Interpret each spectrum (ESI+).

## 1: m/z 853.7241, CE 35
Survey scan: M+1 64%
vs (50-100%):
853.7244 [C53H98NaO6+ (precursor)]
w (0-5%):
94.8566; 94.8605; 95.0852 [C7H11+]; 109.1009 [C8H13+]; 121.1009 [C9H13+]; 135.1167 [C10H15+]; 549.4878 [C35H65O4+]; 551.4968; 552.4973; 553.5009; 554.5033; 571.4697; 575.5024 [C37H67O4+]; 577.5159; 578.5146; 579.5190; 580.5251; 581.5305; 597.4847 [C37H66NaO4+]; 599.5002; 625.5142 [C39H70NaO4+]
Result: Likely formula C53H98O6 ([M+Na]+, ion C53H98NaO6+). Likely class: Glycerolipids. Elutes at 747 s.

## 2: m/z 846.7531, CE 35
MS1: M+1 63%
vs (50-100%):
547.4731 [C35H63O4+]; 549.4883 [C35H65O4+]; 573.4882 [C37H65O4+]; 575.5040 [C37H67O4+]
m (5-20%):
95.0854 [C7H11+]; 121.1011 [C9H13+]; 135.1170 [C10H15+]; 237.2208 [C16H29O+]; 285.8164; 390.0098; 440.6908; 601.5200 [C39H69O4+]; 603.5331 [C39H71O4+]; 634.9398
w (0-5%):
91.0491; 93.0697 [C7H9+]; 94.9347; 97.1013 [C7H13+]; 109.1012 [C8H13+]; 123.1169; 153.1804; 206.9543; 244.9059; 260.1646 [C16H22NO2+]; 313.7786; 391.8531; 394.0897; 479.2812
Result: Level 3: TG 50:3 | C53H96O6 | [M+NH4]+. Elutes at 752 s.

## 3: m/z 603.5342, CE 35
vs (50-100%):
603.5327 [C39H71O4+ (precursor)]
m (5-20%):
81.0697 [C6H9+]; 83.0854 [C6H11+]; 89.0594; 95.0853 [C7H11+]; 121.1009 [C9H13+]; 135.1166 [C10H15+]
w (0-5%):
96.9434; 314.8288; 324.3044; 333.9073; 430.9229; 490.9113
Result: Composition C39H71O4+; not identified further. Elutes at 749 s.

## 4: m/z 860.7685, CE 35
vs (50-100%):
133.0857; 177.1120; 561.4877 [C36H65O4+]; 563.5018 [C36H67O4+]; 843.6420
s (20-50%):
95.0853 [C7H11+]; 208.1316; 223.1276; 549.4898; 564.7387; 575.5017 [C37H67O4+]; 589.5206; 769.8996
m (5-20%):
90.9811; 100.9366; 108.8550; 130.1142; 150.1563; 175.0946; 201.7587; 340.2440
Result: triacylglycerol; TG 51:3; C54H98O6; [M+NH4]+. Elutes at 748 s.

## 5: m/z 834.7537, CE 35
vs (50-100%):
535.4718 [C34H63O4+]; 549.4874 [C35H65O4+]; 561.4870 [C36H65O4+]; 563.5028 [C36H67O4+]; 575.5028 [C37H67O4+]
s (20-50%):
89.0594; 133.0856; 589.5187 [C38H69O4+]
m (5-20%):
95.0852 [C7H11+]; 97.1009 [C7H13+]; 109.1009 [C8H13+]; 121.1008 [C9H13+]; 123.1165 [C9H15+]; 135.1164 [C10H15+]; 177.1117; 537.4869 [C34H65O4+]; 547.4721 [C35H63O4+]; 577.5182 [C37H69O4+]; 635.3831; 817.5877
w (0-5%):
93.0696 [C7H9+]; 107.0852 [C8H11+]; 137.1322 [C10H17+]; 149.1325; 227.2001 [C14H27O2+]; 237.2214 [C16H29O+]; 265.2529 [C18H33O+]; 283.1747
Result: [M+NH4]+ of TG 49:2, C52H96O6 (rule-based lipid annotation). Sum composition; the individual chains are not resolved. Elutes at 748 s.

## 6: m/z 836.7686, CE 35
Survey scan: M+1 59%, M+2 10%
vs (50-100%):
537.4879 [C34H65O4+]; 563.5032 [C36H67O4+]
s (20-50%):
549.4877 [C35H65O4+]; 565.5190 [C36H69O4+]; 577.5189 [C37H69O4+]; 591.5348 [C38H71O4+]
m (5-20%):
95.0853 [C7H11+]; 109.1010 [C8H13+]
w (0-5%):
89.0595; 93.0696; 97.1010 [C7H13+]; 111.1166; 121.1011; 123.1166 [C9H15+]; 133.0857; 135.1166 [C10H15+]; 137.1322; 149.1325; 165.1636; 237.2211; 239.2370; 247.2418; 265.2526 [C18H33O+]; 299.2579; 535.4742
Result: [M+NH4]+ of TG 49:1, C52H98O6 (rule-based lipid annotation). Elutes at 752 s.

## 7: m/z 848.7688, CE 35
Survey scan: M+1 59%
vs (50-100%):
550.4909; 576.5062
s (20-50%):
549.4872 [C35H65O4+]; 552.5067; 575.5028 [C37H67O4+]; 577.5185 [C37H69O4+]; 578.5214
m (5-20%):
95.0852 [C7H11+]; 97.1008 [C7H13+]; 109.1008 [C8H13+]; 121.1009 [C9H13+]; 135.1163 [C10H15+]; 551.5033 [C35H67O4+]; 603.5344 [C39H71O4+]; 604.5372
w (0-5%):
93.0696 [C7H9+]; 96.0887; 123.1165 [C9H15+]; 137.1322; 149.1324 [C11H17+]; 163.1476; 237.2205 [C16H29O+]; 239.2370; 240.2397; 263.2361; 265.2519 [C18H33O+]; 266.2548; 548.4760
Result: Lipid: TG 50:2 (C53H98O6, [M+NH4]+). Elutes at 750 s.

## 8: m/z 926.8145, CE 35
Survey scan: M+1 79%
vs (50-100%):
627.5344 [C41H71O4+]
s (20-50%):
601.5189 [C39H69O4+]; 603.5345 [C39H71O4+]; 629.5504 [C41H73O4+]
m (5-20%):
95.0853 [C7H11+]; 109.1009 [C8H13+]; 121.1009 [C9H13+]; 135.1166 [C10H15+]; 289.2524 [C20H33O+]; 339.2897 [C21H39O3+]; 599.5034 [C39H67O4+]; 909.7896 [C59H105O6+ (loss of NH3)]
w (0-5%):
97.1009; 105.0697; 107.0853 [C8H11+]; 123.1166; 133.1009; 137.1323; 149.1322; 163.1478; 245.2260; 247.2419; 263.2368; 265.2524 [C18H33O+]; 271.2420; 345.2799; 631.5660 [C41H75O4+]; 891.7791
Result: Level 3: TG 56:5 | C59H104O6 | [M+NH4]+. Elutes at 751 s.

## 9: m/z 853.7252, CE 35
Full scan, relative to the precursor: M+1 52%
vs (50-100%):
853.7246 [C53H98NaO6+ (precursor)]
w (0-5%):
94.8567; 94.8606; 95.0852 [C7H11+]; 109.1008 [C8H13+]; 549.4885 [C35H65O4+]; 551.5020; 571.4689; 573.4822 [C35H66NaO4+]; 575.5032 [C37H67O4+]; 577.5204; 579.5219; 597.4859 [C37H66NaO4+]; 599.5016
Result: Likely formula C53H98O6 ([M+Na]+, ion C53H98NaO6+). Likely class: Glycerolipids. Elutes at 754 s.

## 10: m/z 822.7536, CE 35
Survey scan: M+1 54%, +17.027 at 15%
vs (50-100%):
550.4911; 551.4956
s (20-50%):
524.4757; 525.4781; 549.4880 [C35H65O4+]; 552.5073; 553.5102; 578.5217; 579.5264
m (5-20%):
95.0853 [C7H11+]; 109.1009 [C8H13+]; 135.1167 [C10H15+]; 313.2735 [C19H37O3+]; 522.4614; 523.4713 [C33H63O4+]
w (0-5%):
93.0698; 96.0887; 97.1011 [C7H13+]; 110.1043; 121.1012 [C9H13+]; 123.1168 [C9H15+]; 159.8194; 198.1024; 312.1888; 335.0950; 577.5188 [C37H69O4+]; 607.5630 [C39H75O4+]; 814.8735
Result: Level 3: TG 48:1 | C51H96O6 | [M+NH4]+. Only the total of carbons and double bonds is known. Elutes at 753 s.

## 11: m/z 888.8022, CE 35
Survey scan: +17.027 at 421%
vs (50-100%):
589.5187 [C38H69O4+]; 591.5337 [C38H71O4+]; 601.5186 [C39H69O4+]
s (20-50%):
575.5039 [C37H67O4+]
m (5-20%):
93.0698 [C7H9+]; 95.0853 [C7H11+]; 97.1010 [C7H13+]; 107.0854 [C8H11+]; 109.1010 [C8H13+]; 117.0908 [C6H13O2+]; 121.1010 [C9H13+]; 133.0856; 135.1166 [C10H15+]; 263.2363 [C18H31O+]; 265.2530 [C18H33O+]; 277.2163 [C18H29O2+]; 577.5192 [C37H69O4+]; 588.5092; 603.5342 [C39H71O4+]; 615.4983; 617.5014; 617.5513 [C40H73O4+]
w (0-5%):
149.1325 [C11H17+]; 151.1113 [C10H15O+]; 183.8715; 323.0853; 341.8030; 349.3580
Result: Level 3: TG 53:3 | C56H102O6 | [M+NH4]+. Elutes at 753 s.

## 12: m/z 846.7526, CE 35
vs (50-100%):
547.4707 [C35H63O4+]; 549.4877 [C35H65O4+]; 575.5020 [C37H67O4+]
s (20-50%):
180.1102; 253.0323; 342.3166; 491.2762; 494.9316; 573.4878 [C37H65O4+]; 601.0905; 638.2766
m (5-20%):
90.1018; 95.0852 [C7H11+]; 98.0854; 134.9551; 141.9815; 150.8251
Result: Level 3: TG 50:3 | C53H96O6 | [M+NH4]+. Elutes at 747 s.

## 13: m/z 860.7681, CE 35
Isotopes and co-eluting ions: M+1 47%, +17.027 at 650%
vs (50-100%):
561.4871 [C36H65O4+]; 563.5033 [C36H67O4+]; 575.5034 [C37H67O4+]; 589.5188 [C38H69O4+]
s (20-50%):
587.5031 [C38H67O4+]; 601.5195 [C39H69O4+]
m (5-20%):
95.0853 [C7H11+]; 97.1009 [C7H13+]; 109.1009 [C8H13+]; 121.1009 [C9H13+]; 133.0857; 135.1167 [C10H15+]; 245.2266 [C18H29+]; 311.9523; 339.2893 [C21H39O3+]; 547.4703 [C35H63O4+]; 603.5347 [C39H71O4+]
w (0-5%):
93.0697 [C7H9+]; 107.0854 [C8H11+]; 109.0921; 123.1170 [C9H15+]; 149.1318 [C11H17+]; 177.1118; 261.8430; 538.6181; 651.1109
Result: [M+NH4]+ of TG 51:3, C54H98O6 (rule-based lipid annotation). Elutes at 745 s.

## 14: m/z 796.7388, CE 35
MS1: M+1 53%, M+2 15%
vs (50-100%):
523.4722 [C33H63O4+]; 524.4756
s (20-50%):
552.5071
m (5-20%):
95.0851 [C7H11+]; 109.1007 [C8H13+]; 551.5037 [C35H67O4+]
w (0-5%):
96.0885; 97.1007; 123.1163; 211.2050; 239.2366; 240.2400; 495.4413; 496.4445; 523.5183; 538.4913; 579.5365; 580.5377
Result: Lipid: TG 46:0 (C49H94O6, [M+NH4]+). Elutes at 743 s.

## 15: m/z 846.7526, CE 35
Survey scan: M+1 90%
vs (50-100%):
547.4723 [C35H63O4+]; 575.5032 [C37H67O4+]
s (20-50%):
549.4871 [C35H65O4+]; 573.4874 [C37H65O4+]; 601.5204
m (5-20%):
95.0853 [C7H11+]; 96.1019; 109.1009 [C8H13+]; 121.1507; 132.9698; 162.9060; 267.0168; 302.7014; 356.8991; 365.1614; 396.0185; 597.3818; 639.7223
Result: Lipid: TG 50:3 (C53H96O6, [M+NH4]+). Sum composition; the individual chains are not resolved. Elutes at 744 s.

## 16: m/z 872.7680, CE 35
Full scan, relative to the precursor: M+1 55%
vs (50-100%):
573.4858 [C37H65O4+]; 575.5031 [C37H67O4+]; 601.5194 [C39H69O4+]
s (20-50%):
599.5017 [C39H67O4+]
m (5-20%):
93.0698 [C7H9+]; 95.0854 [C7H11+]; 104.9462; 120.0165; 121.8956; 143.9870; 162.9197; 191.0753; 233.9711; 244.1503; 352.3556 [C23H46NO+]; 375.8535; 399.4851; 403.1364; 417.0108; 446.7823; 456.3749 [C34H48+•]; 505.7316; 816.4048
Result: Lipid: TG 52:4 (C55H98O6, [M+NH4]+). Sum composition; the individual chains are not resolved. Elutes at 751 s.

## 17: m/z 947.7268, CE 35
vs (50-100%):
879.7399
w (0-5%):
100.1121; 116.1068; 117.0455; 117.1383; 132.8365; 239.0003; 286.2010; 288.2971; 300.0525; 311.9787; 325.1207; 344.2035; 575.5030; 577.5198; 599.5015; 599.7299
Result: Unknown. Elutes at 750 s.

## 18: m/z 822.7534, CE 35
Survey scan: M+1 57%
vs (50-100%):
523.4719 [C33H63O4+]; 549.4875 [C35H65O4+]
s (20-50%):
551.5032 [C35H67O4+]; 577.5184 [C37H69O4+]
m (5-20%):
95.0854 [C7H11+]; 109.1010 [C8H13+]; 521.4564 [C33H61O4+]
w (0-5%):
93.0697; 97.1010; 107.0853; 111.1167; 121.1010; 123.1166; 135.1166; 137.1323; 211.2057; 239.2366; 247.2418; 265.2525; 313.2736; 549.4362; 579.5345; 605.5494
Result: [M+NH4]+ of TG 48:1, C51H96O6 (rule-based lipid annotation). Elutes at 751 s.

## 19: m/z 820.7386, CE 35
vs (50-100%):
521.4572 [C33H61O4+]; 547.4713 [C35H63O4+]; 549.4885 [C35H65O4+]; 575.5024 [C37H67O4+]
s (20-50%):
89.0596; 109.1010 [C8H13+]; 133.0858; 603.5353 [C39H71O4+]
m (5-20%):
95.0854 [C7H11+]; 100.9810; 131.9073; 135.1163 [C10H15+]; 147.0001; 205.1283; 236.0570; 239.0007; 273.8543; 402.4828; 577.5192 [C37H69O4+]
Result: Lipid: TG 48:2 (C51H94O6, [M+NH4]+). Elutes at 745 s.

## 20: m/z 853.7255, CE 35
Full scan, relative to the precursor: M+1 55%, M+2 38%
vs (50-100%):
853.7244 [C53H98NaO6+ (precursor)]
w (0-5%):
94.8566; 94.8605; 95.0852 [C7H11+]; 109.1009 [C8H13+]; 265.2523 [C18H33O+]; 549.4880 [C35H65O4+]; 551.4993 [C33H68NaO4+]; 552.4994; 553.4998; 571.4697; 573.4833 [C35H66NaO4+]; 575.5037 [C37H67O4+]; 577.5187 [C37H69O4+]; 578.5135; 579.5168; 580.5232; 597.4846 [C37H66NaO4+]; 599.5007
Result: Likely formula C53H98O6 ([M+Na]+, ion C53H98NaO6+). Elutes at 750 s.

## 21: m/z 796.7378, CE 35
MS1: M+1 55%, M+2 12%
vs (50-100%):
523.4720 [C33H63O4+]
s (20-50%):
551.5036 [C35H67O4+]
m (5-20%):
95.0853 [C7H11+]; 495.4412 [C31H59O4+]; 579.5346 [C37H71O4+]
w (0-5%):
97.1010; 109.1009; 123.1166; 137.1322; 211.2054; 239.2370; 313.2738; 537.4893; 551.4534
Result: Level 3: TG 46:0 | C49H94O6 | [M+NH4]+. Elutes at 750 s.

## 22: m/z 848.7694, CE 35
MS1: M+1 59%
vs (50-100%):
549.4877 [C35H65O4+]; 575.5034 [C37H67O4+]
s (20-50%):
551.5035 [C35H67O4+]; 577.5188 [C37H69O4+]
m (5-20%):
95.0853 [C7H11+]; 109.1009 [C8H13+]; 121.1010 [C9H13+]; 135.1166 [C10H15+]; 603.5345 [C39H71O4+]
w (0-5%):
93.0697; 97.1009 [C7H13+]; 107.0853; 111.1165; 123.1166 [C9H15+]; 137.1324; 149.1323; 151.1479; 163.1480; 219.2103; 237.2213; 239.2368; 247.2416; 263.2372; 265.2524; 313.2733 [C19H37O3+]; 339.2891; 547.4724 [C35H63O4+]
Result: Level 3: TG 50:2 | C53H98O6 | [M+NH4]+. Sum composition; the individual chains are not resolved. Elutes at 753 s.

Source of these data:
Source: Homo sapiens
MS platform: Obitrap ID-X Tribrid
Study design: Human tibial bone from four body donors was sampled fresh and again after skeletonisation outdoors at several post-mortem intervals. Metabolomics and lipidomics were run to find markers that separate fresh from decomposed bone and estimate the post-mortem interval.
Sample: time: 2-10 days (fresh, pre-placement); method: reversed-phase C18, positive ESI, lipidomics; material: tibial bone; clinical group: deceased body donor; decomposition stage: Fresh
Dataset: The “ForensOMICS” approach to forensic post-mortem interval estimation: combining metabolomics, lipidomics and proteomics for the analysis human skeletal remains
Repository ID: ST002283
